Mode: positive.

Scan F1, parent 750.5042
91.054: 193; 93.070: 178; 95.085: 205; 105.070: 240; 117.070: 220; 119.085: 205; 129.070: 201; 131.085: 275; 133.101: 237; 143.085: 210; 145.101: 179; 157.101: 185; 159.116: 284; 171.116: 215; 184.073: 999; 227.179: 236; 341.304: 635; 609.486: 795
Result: Ion formula C42H73NO8P+; adduct and structure open. Likely class: Glycerophospholipids. Confidence 1.00. Eluted at 38.1 min.
Fragment ions: 91.054 C7H7+ | 93.070 C7H9+ | 95.085 C7H11+ | 105.070 C8H9+ | 117.070 C9H9+ | 119.085 C9H11+ | 129.070 C10H9+ | 131.085 C10H11+ | 133.101 C10H13+ | 143.085 C11H11+ | 145.101 C11H13+ | 157.101 C12H13+ | 159.116 C12H15+ | 171.116 C13H15+ | 184.073 C5H15NO4P+ | 227.179 C17H23+ | 341.304 C21H41O3+ | 609.486 C40H65O4+

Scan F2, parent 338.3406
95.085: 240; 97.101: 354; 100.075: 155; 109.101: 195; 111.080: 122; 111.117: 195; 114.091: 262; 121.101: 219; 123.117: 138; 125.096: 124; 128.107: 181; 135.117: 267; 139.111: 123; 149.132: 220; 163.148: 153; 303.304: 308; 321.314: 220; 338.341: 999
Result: [M+H]+ of FA 22:1 amide, C22H43NO. Confidence 0.98. Eluted at 38.6 min.
Fragment ions: 95.085 C7H11+ | 97.101 C7H13+ | 100.075 C5H10NO+ | 109.101 C8H13+ | 111.080 C7H11O+ | 111.117 C8H15+ | 114.091 C6H12NO+ | 121.101 C9H13+ | 123.117 C9H15+ | 125.096 C8H13O+ | 128.107 C7H14NO+ | 135.117 C10H15+ | 139.111 C9H15O+ | 149.132 C11H17+ | 163.148 C12H19+ | 303.304 C22H39+ | 321.314 C22H41O+ | 338.341 C22H44NO+ precursor

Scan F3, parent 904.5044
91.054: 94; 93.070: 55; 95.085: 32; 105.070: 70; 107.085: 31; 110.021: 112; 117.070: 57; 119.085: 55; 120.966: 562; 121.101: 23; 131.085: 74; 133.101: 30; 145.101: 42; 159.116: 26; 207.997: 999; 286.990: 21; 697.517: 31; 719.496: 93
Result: [M+Na]+ of PS 44:11, C50H76NO10P. Confidence 0.92. Eluted at 40.0 min.
Fragment ions: 91.054 C7H7+ | 93.070 C7H9+ | 105.070 C8H9+ | 110.021 C3H5NNaO2+ | 117.070 C9H9+ | 119.085 C9H11+ | 131.085 C10H11+ | 145.101 C11H13+ | 207.997 C3H8NNaO6P+

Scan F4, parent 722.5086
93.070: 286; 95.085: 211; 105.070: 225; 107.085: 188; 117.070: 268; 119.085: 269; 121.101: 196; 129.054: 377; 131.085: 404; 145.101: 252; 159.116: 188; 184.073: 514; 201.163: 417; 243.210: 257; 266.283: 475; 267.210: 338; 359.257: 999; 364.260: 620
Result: Ion formula C41H73NO7P+; adduct and structure open. Confidence 1.00. Eluted at 41.0 min.
Fragment ions: 93.070 C7H9+ | 95.085 C7H11+ | 105.070 C8H9+ | 107.085 C8H11+ | 117.070 C9H9+ | 119.085 C9H11+ | 121.101 C9H13+ | 129.054 C6H9O3+ | 131.085 C10H11+ | 145.101 C11H13+ | 159.116 C12H15+ | 184.073 C5H15NO4P+ | 201.163 C15H21+ | 243.210 C18H27+ | 266.283 C18H36N+ | 267.210 C20H27+ | 359.257 C23H35O3+ | 364.260 C18H39NO4P+

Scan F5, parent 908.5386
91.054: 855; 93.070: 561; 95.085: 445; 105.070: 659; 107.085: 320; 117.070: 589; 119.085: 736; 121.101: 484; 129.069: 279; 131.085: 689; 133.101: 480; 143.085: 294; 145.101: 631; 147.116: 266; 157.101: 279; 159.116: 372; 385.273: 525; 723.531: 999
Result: phosphatidylserine; PS 46:12; C52H78NO10P; [M+H]+. Eluted at 42.0 min.
Fragment ions: 91.054 C7H7+ | 93.070 C7H9+ | 95.085 C7H11+ | 105.070 C8H9+ | 107.085 C8H11+ | 117.070 C9H9+ | 119.085 C9H11+ | 121.101 C9H13+ | 129.069 C10H9+ | 131.085 C10H11+ | 133.101 C10H13+ | 143.085 C11H11+ | 145.101 C11H13+ | 147.116 C11H15+ | 157.101 C12H13+ | 159.116 C12H15+ | 385.273 C25H37O3+

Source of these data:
Organism or sample type: Mus musculus
Mass spectrometer: LTQ Orbitrap Velos
Preparation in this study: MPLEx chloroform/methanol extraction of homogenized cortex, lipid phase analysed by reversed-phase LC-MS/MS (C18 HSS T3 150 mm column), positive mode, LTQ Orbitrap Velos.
Sample: strain: C57BL/6J; time: 2 days; method: LC-MS/MS lipidomics, positive mode, C18 150 mm; treatment: mock (PBS); extract: MPLEx chloroform/methanol, lipid phase; material: brain cortex
Title: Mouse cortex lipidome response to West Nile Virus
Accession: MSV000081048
